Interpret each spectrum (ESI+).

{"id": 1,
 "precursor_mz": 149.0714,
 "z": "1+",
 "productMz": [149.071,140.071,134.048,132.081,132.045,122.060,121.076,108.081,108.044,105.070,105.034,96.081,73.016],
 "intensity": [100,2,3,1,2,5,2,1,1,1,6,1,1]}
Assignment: Composition C8H9N2O+; not identified further. Estimated probability 1.00. RT 123 s.
Fragment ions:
- 105.034: C7H5O+ (loss of CH4N2)
- 108.044: C6H6NO+ (loss of C2H3N)
- 121.076: C7H9N2+ (loss of CO)
- 122.060: C7H8NO+ (loss of HCN)
- 132.045: C8H6NO+ (loss of NH3)
- 134.048: C7H6N2O+•
- 149.071: C8H9N2O+ precursor

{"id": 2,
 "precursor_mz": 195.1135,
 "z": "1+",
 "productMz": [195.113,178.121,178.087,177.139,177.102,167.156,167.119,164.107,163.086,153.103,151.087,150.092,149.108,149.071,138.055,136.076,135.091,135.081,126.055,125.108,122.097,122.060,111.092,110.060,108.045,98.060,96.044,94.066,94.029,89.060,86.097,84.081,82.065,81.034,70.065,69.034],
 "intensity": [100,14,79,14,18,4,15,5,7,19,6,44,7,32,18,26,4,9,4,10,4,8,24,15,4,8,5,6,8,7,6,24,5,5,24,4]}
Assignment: Composition C10H15N2O2+; not identified further. Estimated probability 0.98. RT 125 s.
Fragment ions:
- 69.034: C4H5O+
- 70.065: C4H8N+
- 81.034: C5H5O+
- 82.065: C5H8N+
- 84.081: C5H10N+
- 86.097: C5H12N+
- 94.029: C5H4NO+
- 94.066: C6H8N+
- 96.044: C5H6NO+ (loss of C5H9NO)
- 98.060: C5H8NO+ (loss of C5H7NO)
- 108.045: C6H6NO+ (loss of C4H9NO)
- 110.060: C6H8NO+ (loss of C4H7NO)
- 111.092: C6H11N2+ (loss of C4H4O2)
- 122.060: C7H8NO+ (loss of C3H7NO)
- 122.097: C8H12N+ (loss of C2H3NO2)
- 125.108: C7H13N2+ (loss of C3H2O2)
- 126.055: C6H8NO2+ (loss of C4H7N)
- 135.081: C9H11O+ (loss of CH4N2O)
- 135.091: C8H11N2+ (loss of C2H4O2)
- 136.076: C8H10NO+ (loss of C2H5NO)
- 138.055: C7H8NO2+ (loss of C3H7N)
- 149.071: C8H9N2O+ (loss of C2H6O)
- 149.108: C9H13N2+ (loss of CH2O2)
- 150.092: C9H12NO+ (loss of CH3NO)
- 151.087: C8H11N2O+ (loss of C2H4O)
- 153.103: C8H13N2O+ (loss of C2H2O)
- 163.086: C9H11N2O+ (loss of CH4O)
- 167.119: C9H15N2O+ (loss of CO)
- 177.102: C10H13N2O+ (loss of H2O)
- 178.087: C10H12NO2+ (loss of NH3)
- 195.113: C10H15N2O2+ precursor

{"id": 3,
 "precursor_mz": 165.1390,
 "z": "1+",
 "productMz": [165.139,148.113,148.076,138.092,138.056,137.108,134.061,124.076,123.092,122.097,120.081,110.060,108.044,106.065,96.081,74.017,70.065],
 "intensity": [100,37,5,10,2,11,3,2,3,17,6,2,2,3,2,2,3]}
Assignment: Composition C10H17N2+; not identified further. Estimated probability 1.00. RT 121 s.
Fragment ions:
- 70.065: C4H8N+ (loss of C6H9N)
- 96.081: C6H10N+ (loss of C4H7N)
- 106.065: C7H8N+ (loss of C3H9N)
- 120.081: C8H10N+ (loss of C2H7N)
- 122.097: C8H12N+ (loss of C2H5N)
- 123.092: C7H11N2+ (loss of C3H6)
- 137.108: C8H13N2+ (loss of C2H4)
- 148.113: C10H14N+ (loss of NH3)
- 165.139: C10H17N2+ precursor

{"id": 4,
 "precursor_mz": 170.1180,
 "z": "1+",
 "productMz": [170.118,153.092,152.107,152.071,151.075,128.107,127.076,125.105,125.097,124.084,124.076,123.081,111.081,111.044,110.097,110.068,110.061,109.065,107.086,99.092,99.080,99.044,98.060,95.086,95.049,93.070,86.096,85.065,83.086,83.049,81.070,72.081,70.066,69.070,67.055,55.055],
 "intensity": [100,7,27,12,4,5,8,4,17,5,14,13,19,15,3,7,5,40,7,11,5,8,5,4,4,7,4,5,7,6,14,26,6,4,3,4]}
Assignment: Composition C9H16NO2+; not identified further. Estimated probability 1.00. RT 122 s.
Fragment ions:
- 55.055: C4H7+
- 67.055: C5H7+
- 69.070: C5H9+
- 70.066: C4H8N+
- 72.081: C4H10N+ (loss of C5H6O2)
- 81.070: C6H9+ (loss of C3H7NO2)
- 83.049: C5H7O+ (loss of C4H9NO)
- 83.086: C6H11+ (loss of C3H5NO2)
- 85.065: C5H9O+ (loss of C4H7NO)
- 86.096: C5H12N+ (loss of C4H4O2)
- 93.070: C7H9+ (loss of C2H7NO2)
- 95.049: C6H7O+ (loss of C3H9NO)
- 95.086: C7H11+ (loss of C2H5NO2)
- 98.060: C5H8NO+ (loss of C4H8O)
- 99.044: C5H7O2+ (loss of C4H9N)
- 99.080: C6H11O+ (loss of C3H5NO)
- 107.086: C8H11+ (loss of CH5NO2)
- 109.065: C7H9O+ (loss of C2H7NO)
- 110.061: C6H8NO+ (loss of C3H8O)
- 110.097: C7H12N+ (loss of C2H4O2)
- 111.044: C6H7O2+ (loss of C3H9N)
- 111.081: C7H11O+ (loss of C2H5NO)
- 123.081: C8H11O+ (loss of CH5NO)
- 124.076: C7H10NO+ (loss of C2H6O)
- 125.097: C8H13O+ (loss of CH3NO)
- 127.076: C7H11O2+ (loss of C2H5N)
- 128.107: C7H14NO+ (loss of C2H2O)
- 152.107: C9H14NO+ (loss of H2O)
- 153.092: C9H13O2+ (loss of NH3)
- 170.118: C9H16NO2+ precursor

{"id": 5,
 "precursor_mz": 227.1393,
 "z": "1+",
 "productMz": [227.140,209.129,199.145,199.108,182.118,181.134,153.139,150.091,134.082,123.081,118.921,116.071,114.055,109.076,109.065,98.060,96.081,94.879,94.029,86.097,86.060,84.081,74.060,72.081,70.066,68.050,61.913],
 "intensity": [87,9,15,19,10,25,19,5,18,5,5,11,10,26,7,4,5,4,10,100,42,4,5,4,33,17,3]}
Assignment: C11H19N2O3+; most likely C11H18N2O3 as [M+H]+. No structure assigned. Class: Carboxylic acids and derivatives. Estimated probability 0.98. RT 118 s.
Fragment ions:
- 68.050: C4H6N+
- 70.066: C4H8N+
- 72.081: C4H10N+
- 74.060: C3H8NO+
- 86.060: C4H8NO+
- 86.097: C5H12N+
- 94.029: C5H4NO+
- 96.081: C6H10N+
- 98.060: C5H8NO+
- 109.065: C7H9O+
- 109.076: C6H9N2+
- 114.055: C5H8NO2+
- 116.071: C5H10NO2+
- 123.081: C8H11O+
- 134.082: C5H12NO3+ (loss of C6H7N)
- 150.091: C9H12NO+ (loss of C2H7NO2)
- 153.139: C9H17N2+ (loss of C2H2O3)
- 181.134: C10H17N2O+ (loss of CH2O2)
- 182.118: C10H16NO2+ (loss of CH3NO)
- 199.108: C9H15N2O3+ (loss of C2H4)
- 199.145: C10H19N2O2+ (loss of CO)
- 209.129: C11H17N2O2+ (loss of H2O)
- 227.140: C11H19N2O3+ precursor
Chance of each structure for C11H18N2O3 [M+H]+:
- CC(C)CC1NC(=O)C2C(O)CCN2C1=O 0.18
- CC(C)CC1N=C(O)C2CCC(O)N2C1=O 0.08
- CCC(C)C1NC(=O)C2C(O)CCN2C1=O 0.07
- none of these 0.67

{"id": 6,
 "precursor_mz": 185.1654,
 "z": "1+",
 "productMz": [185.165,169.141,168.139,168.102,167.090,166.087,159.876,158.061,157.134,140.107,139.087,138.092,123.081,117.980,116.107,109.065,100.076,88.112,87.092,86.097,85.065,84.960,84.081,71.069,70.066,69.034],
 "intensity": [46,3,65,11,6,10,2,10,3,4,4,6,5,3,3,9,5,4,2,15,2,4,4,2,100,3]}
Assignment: Composition C10H21N2O+; not identified further. Estimated probability 0.97. RT 124 s.
Fragment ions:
- 70.066: C4H8N+
- 86.097: C5H12N+ (loss of C5H9NO)
- 100.076: C5H10NO+ (loss of C5H11N)
- 140.107: C8H14NO+ (loss of C2H7N)
- 168.139: C10H18NO+ (loss of NH3)
- 185.165: C10H21N2O+ precursor

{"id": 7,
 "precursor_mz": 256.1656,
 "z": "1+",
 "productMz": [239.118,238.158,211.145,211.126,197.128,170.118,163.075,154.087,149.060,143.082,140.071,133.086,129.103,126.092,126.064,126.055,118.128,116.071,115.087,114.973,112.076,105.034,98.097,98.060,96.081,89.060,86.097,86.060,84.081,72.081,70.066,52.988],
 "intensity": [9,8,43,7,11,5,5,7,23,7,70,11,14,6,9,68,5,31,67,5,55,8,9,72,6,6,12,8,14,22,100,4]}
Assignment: C12H22N3O3+; most likely C12H21N3O3 as [M+H]+. No structure assigned. Class: Carboxylic acids and derivatives. Estimated probability 0.86. RT 118 s.
Fragment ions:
- 70.066: C4H8N+
- 72.081: C4H10N+
- 84.081: C5H10N+
- 86.060: C4H8NO+
- 86.097: C5H12N+
- 96.081: C6H10N+
- 98.060: C5H8NO+
- 98.097: C6H12N+
- 105.034: C7H5O+
- 112.076: C6H10NO+
- 115.087: C5H11N2O+
- 116.071: C5H10NO2+
- 126.055: C6H8NO2+
- 126.092: C7H12NO+
- 129.103: C6H13N2O+
- 140.071: C7H10NO2+
- 143.082: C6H11N2O2+
- 149.060: C9H9O2+
- 154.087: C8H12NO2+
- 163.075: C10H11O2+ (loss of C2H11N3O)
- 170.118: C9H16NO2+ (loss of C3H6N2O)
- 197.128: C10H17N2O2+ (loss of C2H5NO)
- 211.145: C11H19N2O2+ (loss of CH3NO)

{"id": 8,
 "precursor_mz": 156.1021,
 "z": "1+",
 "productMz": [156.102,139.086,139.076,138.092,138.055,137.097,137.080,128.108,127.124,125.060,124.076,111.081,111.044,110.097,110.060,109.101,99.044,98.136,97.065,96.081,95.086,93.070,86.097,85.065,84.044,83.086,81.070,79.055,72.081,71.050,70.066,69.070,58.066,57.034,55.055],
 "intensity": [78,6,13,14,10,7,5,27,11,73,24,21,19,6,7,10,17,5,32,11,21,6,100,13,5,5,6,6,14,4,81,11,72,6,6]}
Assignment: Composition C8H14NO2+; not identified further. Estimated probability 1.00. RT 120 s.
Fragment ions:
- 55.055: C4H7+
- 57.034: C3H5O+ (loss of C5H9NO)
- 58.066: C3H8N+ (loss of C5H6O2)
- 69.070: C5H9+ (loss of C3H5NO2)
- 70.066: C4H8N+ (loss of C4H6O2)
- 71.050: C4H7O+ (loss of C4H7NO)
- 72.081: C4H10N+ (loss of C4H4O2)
- 79.055: C6H7+ (loss of C2H7NO2)
- 81.070: C6H9+ (loss of C2H5NO2)
- 83.086: C6H11+ (loss of C2H3NO2)
- 84.044: C4H6NO+ (loss of C4H8O)
- 85.065: C5H9O+ (loss of C3H5NO)
- 86.097: C5H12N+ (loss of C3H2O2)
- 93.070: C7H9+ (loss of CH5NO2)
- 95.086: C7H11+ (loss of CH3NO2)
- 96.081: C6H10N+ (loss of C2H4O2)
- 97.065: C6H9O+ (loss of C2H5NO)
- 99.044: C5H7O2+ (loss of C3H7N)
- 110.060: C6H8NO+ (loss of C2H6O)
- 110.097: C7H12N+ (loss of CH2O2)
- 111.044: C6H7O2+ (loss of C2H7N)
- 111.081: C7H11O+ (loss of CH3NO)
- 124.076: C7H10NO+ (loss of CH4O)
- 125.060: C7H9O2+ (loss of CH5N)
- 128.108: C7H14NO+ (loss of CO)
- 138.092: C8H12NO+ (loss of H2O)
- 139.076: C8H11O2+ (loss of NH3)
- 156.102: C8H14NO2+ precursor

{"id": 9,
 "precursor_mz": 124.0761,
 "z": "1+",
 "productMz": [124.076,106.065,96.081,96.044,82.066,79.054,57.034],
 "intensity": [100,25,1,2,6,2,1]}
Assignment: Composition C7H10NO+; not identified further. Estimated probability 0.99. RT 121 s.
Fragment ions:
- 57.034: C3H5O+ (loss of C4H5N)
- 79.054: C6H7+ (loss of CH3NO)
- 82.066: C5H8N+ (loss of C2H2O)
- 96.044: C5H6NO+ (loss of C2H4)
- 96.081: C6H10N+ (loss of CO)
- 106.065: C7H8N+ (loss of H2O)
- 124.076: C7H10NO+ precursor

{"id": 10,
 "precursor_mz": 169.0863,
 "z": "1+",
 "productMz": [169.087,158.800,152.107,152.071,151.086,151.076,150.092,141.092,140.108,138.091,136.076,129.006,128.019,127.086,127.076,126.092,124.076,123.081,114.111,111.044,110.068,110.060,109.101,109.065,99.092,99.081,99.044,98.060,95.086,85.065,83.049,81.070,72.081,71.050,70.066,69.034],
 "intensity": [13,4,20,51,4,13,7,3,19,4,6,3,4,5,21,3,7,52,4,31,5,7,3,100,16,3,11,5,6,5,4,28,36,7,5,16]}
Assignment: Composition C9H13O3+; not identified further. Possibly formed in the source. Estimated probability 1.00. RT 121 s.
Fragment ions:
- 69.034: C4H5O+
- 71.050: C4H7O+ (loss of C5H6O2)
- 81.070: C6H9+ (loss of C3H4O3)
- 85.065: C5H9O+ (loss of C4H4O2)
- 95.086: C7H11+ (loss of C2H2O3)
- 99.044: C5H7O2+ (loss of C4H6O)
- 109.065: C7H9O+ (loss of C2H4O2)
- 111.044: C6H7O2+ (loss of C3H6O)
- 123.081: C8H11O+ (loss of CH2O2)
- 127.076: C7H11O2+ (loss of C2H2O)
- 151.076: C9H11O2+ (loss of H2O)
- 169.087: C9H13O3+ precursor

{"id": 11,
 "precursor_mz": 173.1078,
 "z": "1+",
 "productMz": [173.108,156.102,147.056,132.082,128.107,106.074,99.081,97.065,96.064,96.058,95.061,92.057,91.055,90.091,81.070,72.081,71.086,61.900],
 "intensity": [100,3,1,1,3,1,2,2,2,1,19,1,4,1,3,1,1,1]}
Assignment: Composition C11H13N2+; not identified further. Estimated probability 0.99. RT 124 s.
Fragment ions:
- 81.070: C6H9+ (loss of C5H4N2)
- 91.055: C7H7+ (loss of C4H6N2)
- 95.061: C5H7N2+ (loss of C6H6)
- 132.082: C9H10N+ (loss of C2H3N)
- 173.108: C11H13N2+ precursor

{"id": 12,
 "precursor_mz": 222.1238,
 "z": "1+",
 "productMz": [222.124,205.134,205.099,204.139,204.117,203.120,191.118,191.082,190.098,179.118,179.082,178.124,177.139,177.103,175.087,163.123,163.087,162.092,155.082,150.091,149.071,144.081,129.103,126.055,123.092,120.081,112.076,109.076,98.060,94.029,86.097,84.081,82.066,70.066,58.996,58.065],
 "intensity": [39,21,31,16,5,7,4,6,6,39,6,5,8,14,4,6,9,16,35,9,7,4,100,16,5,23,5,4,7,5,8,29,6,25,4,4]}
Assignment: Composition C11H16N3O2+; not identified further. Estimated probability 0.98. RT 128 s.
Fragment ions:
- 58.065: C3H8N+
- 70.066: C4H8N+
- 82.066: C5H8N+
- 84.081: C5H10N+
- 86.097: C5H12N+
- 94.029: C5H4NO+
- 98.060: C5H8NO+
- 112.076: C6H10NO+
- 120.081: C8H10N+
- 123.092: C7H11N2+ (loss of C4H5NO2)
- 126.055: C6H8NO2+ (loss of C5H8N2)
- 129.103: C6H13N2O+ (loss of C5H3NO)
- 144.081: C10H10N+ (loss of CH6N2O2)
- 149.071: C8H9N2O+ (loss of C3H7NO)
- 150.091: C9H12NO+ (loss of C2H4N2O)
- 155.082: C7H11N2O2+ (loss of C4H5N)
- 162.092: C10H12NO+ (loss of CH4N2O)
- 163.087: C9H11N2O+ (loss of C2H5NO)
- 163.123: C10H15N2+ (loss of CHNO2)
- 175.087: C10H11N2O+ (loss of CH5NO)
- 177.103: C10H13N2O+ (loss of CH3NO)
- 179.082: C9H11N2O2+ (loss of C2H5N)
- 179.118: C10H15N2O+ (loss of HNCO)
- 190.098: C10H12N3O+ (loss of CH4O)
- 191.082: C10H11N2O2+ (loss of CH5N)
- 205.099: C11H13N2O2+ (loss of NH3)
- 222.124: C11H16N3O2+ precursor

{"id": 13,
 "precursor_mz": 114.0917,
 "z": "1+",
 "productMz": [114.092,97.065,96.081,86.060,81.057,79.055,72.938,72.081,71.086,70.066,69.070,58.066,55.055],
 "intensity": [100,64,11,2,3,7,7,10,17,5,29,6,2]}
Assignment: Composition C6H12NO+; not identified further. Estimated probability 1.00. RT 124 s.
Fragment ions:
- 58.066: C3H8N+ (loss of C3H4O)
- 69.070: C5H9+ (loss of CH3NO)
- 70.066: C4H8N+ (loss of C2H4O)
- 71.086: C5H11+ (loss of HNCO)
- 72.081: C4H10N+ (loss of C2H2O)
- 79.055: C6H7+ (loss of H2O + NH3)
- 96.081: C6H10N+ (loss of H2O)
- 97.065: C6H9O+ (loss of NH3)
- 114.092: C6H12NO+ precursor

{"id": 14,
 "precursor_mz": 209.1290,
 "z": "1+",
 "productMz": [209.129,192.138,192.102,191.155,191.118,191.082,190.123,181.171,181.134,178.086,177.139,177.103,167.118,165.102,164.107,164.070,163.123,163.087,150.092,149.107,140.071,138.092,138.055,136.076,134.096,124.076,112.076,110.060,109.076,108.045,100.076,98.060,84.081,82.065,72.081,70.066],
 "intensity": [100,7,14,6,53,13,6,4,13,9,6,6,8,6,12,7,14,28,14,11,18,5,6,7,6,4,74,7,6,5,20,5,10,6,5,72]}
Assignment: Composition C11H17N2O2+; not identified further. Estimated probability 0.97. RT 123 s.
Fragment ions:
- 70.066: C4H8N+
- 72.081: C4H10N+
- 82.065: C5H8N+
- 84.081: C5H10N+
- 98.060: C5H8NO+
- 100.076: C5H10NO+
- 108.045: C6H6NO+
- 109.076: C6H9N2+
- 110.060: C6H8NO+ (loss of C5H9NO)
- 112.076: C6H10NO+ (loss of C5H7NO)
- 124.076: C7H10NO+ (loss of C4H7NO)
- 134.096: C9H12N+ (loss of C2H5NO2)
- 136.076: C8H10NO+ (loss of C3H7NO)
- 138.055: C7H8NO2+ (loss of C4H9N)
- 138.092: C8H12NO+ (loss of C3H5NO)
- 140.071: C7H10NO2+ (loss of C4H7N)
- 149.107: C9H13N2+ (loss of C2H4O2)
- 150.092: C9H12NO+ (loss of C2H5NO)
- 163.087: C9H11N2O+ (loss of C2H6O)
- 163.123: C10H15N2+ (loss of CH2O2)
- 164.070: C9H10NO2+ (loss of C2H7N)
- 164.107: C10H14NO+ (loss of CH3NO)
- 165.102: C9H13N2O+ (loss of C2H4O)
- 167.118: C9H15N2O+ (loss of C2H2O)
- 177.103: C10H13N2O+ (loss of CH4O)
- 178.086: C10H12NO2+ (loss of CH5N)
- 181.134: C10H17N2O+ (loss of CO)
- 191.118: C11H15N2O+ (loss of H2O)
- 192.102: C11H14NO2+ (loss of NH3)
- 209.129: C11H17N2O2+ precursor

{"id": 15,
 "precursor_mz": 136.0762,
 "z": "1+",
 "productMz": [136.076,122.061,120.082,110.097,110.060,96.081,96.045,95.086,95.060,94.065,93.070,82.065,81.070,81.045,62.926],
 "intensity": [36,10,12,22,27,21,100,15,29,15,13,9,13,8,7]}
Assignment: Composition C8H10NO+; not identified further. Estimated probability 0.95. RT 127 s.
Fragment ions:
- 81.070: C6H9+ (loss of C2HNO)
- 82.065: C5H8N+ (loss of C3H2O)
- 93.070: C7H9+ (loss of HNCO)
- 94.065: C6H8N+ (loss of C2H2O)
- 96.045: C5H6NO+ (loss of C3H4)
- 110.060: C6H8NO+ (loss of C2H2)
- 122.061: C7H8NO+ (loss of CH2)
- 136.076: C8H10NO+ precursor

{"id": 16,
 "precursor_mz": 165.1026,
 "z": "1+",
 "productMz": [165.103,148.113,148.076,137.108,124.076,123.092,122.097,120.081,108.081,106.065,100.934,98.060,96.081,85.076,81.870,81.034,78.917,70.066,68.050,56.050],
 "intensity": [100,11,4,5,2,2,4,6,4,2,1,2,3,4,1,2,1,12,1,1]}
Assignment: Composition C9H13N2O+; not identified further. Estimated probability 0.99. RT 126 s.
Fragment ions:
- 56.050: C3H6N+
- 68.050: C4H6N+ (loss of C5H7NO)
- 70.066: C4H8N+ (loss of C5H5NO)
- 81.034: C5H5O+ (loss of C4H8N2)
- 85.076: C4H9N2+ (loss of C5H4O)
- 96.081: C6H10N+ (loss of C3H3NO)
- 98.060: C5H8NO+ (loss of C4H5N)
- 106.065: C7H8N+ (loss of C2H5NO)
- 108.081: C7H10N+ (loss of C2H3NO)
- 120.081: C8H10N+ (loss of CH3NO)
- 122.097: C8H12N+ (loss of HNCO)
- 123.092: C7H11N2+ (loss of C2H2O)
- 124.076: C7H10NO+ (loss of C2H3N)
- 137.108: C8H13N2+ (loss of CO)
- 148.076: C9H10NO+ (loss of NH3)
- 165.103: C9H13N2O+ precursor

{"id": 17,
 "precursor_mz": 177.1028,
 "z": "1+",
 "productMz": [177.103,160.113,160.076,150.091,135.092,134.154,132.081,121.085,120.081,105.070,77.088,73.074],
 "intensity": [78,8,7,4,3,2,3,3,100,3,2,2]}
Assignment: Composition C10H13N2O+; not identified further. Estimated probability 0.99. RT 125 s.
Fragment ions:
- 120.081: C8H10N+ (loss of C2H3NO)
- 150.091: C9H12NO+ (loss of HCN)
- 160.076: C10H10NO+ (loss of NH3)
- 177.103: C10H13N2O+ precursor

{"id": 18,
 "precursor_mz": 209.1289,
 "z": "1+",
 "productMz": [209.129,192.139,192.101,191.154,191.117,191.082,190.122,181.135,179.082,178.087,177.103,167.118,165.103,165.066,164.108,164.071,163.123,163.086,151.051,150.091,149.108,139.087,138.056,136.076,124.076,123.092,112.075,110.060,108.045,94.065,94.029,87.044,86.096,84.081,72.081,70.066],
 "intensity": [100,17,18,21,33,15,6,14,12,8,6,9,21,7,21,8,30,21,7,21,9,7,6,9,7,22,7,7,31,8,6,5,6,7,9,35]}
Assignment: Composition C11H17N2O2+; not identified further. Estimated probability 0.97. RT 129 s.
Fragment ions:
- 70.066: C4H8N+
- 72.081: C4H10N+
- 84.081: C5H10N+
- 86.096: C5H12N+
- 87.044: C4H7O2+
- 94.029: C5H4NO+
- 94.065: C6H8N+
- 108.045: C6H6NO+
- 110.060: C6H8NO+ (loss of C5H9NO)
- 112.075: C6H10NO+ (loss of C5H7NO)
- 123.092: C7H11N2+ (loss of C4H6O2)
- 124.076: C7H10NO+ (loss of C4H7NO)
- 136.076: C8H10NO+ (loss of C3H7NO)
- 138.056: C7H8NO2+ (loss of C4H9N)
- 139.087: C7H11N2O+ (loss of C4H6O)
- 149.108: C9H13N2+ (loss of C2H4O2)
- 150.091: C9H12NO+ (loss of C2H5NO)
- 151.051: C7H7N2O2+ (loss of C4H10)
- 163.086: C9H11N2O+ (loss of C2H6O)
- 163.123: C10H15N2+ (loss of CH2O2)
- 164.071: C9H10NO2+ (loss of C2H7N)
- 164.108: C10H14NO+ (loss of CH3NO)
- 165.066: C8H9N2O2+ (loss of C3H8)
- 165.103: C9H13N2O+ (loss of C2H4O)
- 167.118: C9H15N2O+ (loss of C2H2O)
- 177.103: C10H13N2O+ (loss of CH4O)
- 178.087: C10H12NO2+ (loss of CH5N)
- 179.082: C9H11N2O2+ (loss of C2H6)
- 181.135: C10H17N2O+ (loss of CO)
- 192.101: C11H14NO2+ (loss of NH3)
- 209.129: C11H17N2O2+ precursor

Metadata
Source: Homo sapiens
MS platform: Q Exactive
Preparation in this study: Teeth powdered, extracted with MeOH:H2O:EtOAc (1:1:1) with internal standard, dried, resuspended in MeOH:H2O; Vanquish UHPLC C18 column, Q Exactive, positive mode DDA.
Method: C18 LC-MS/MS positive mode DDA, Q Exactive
Treatment: hydrogen peroxide bleaching
Material: tooth crown (enamel and dentin)
Study: phase 3 300 human teeth samples
Repository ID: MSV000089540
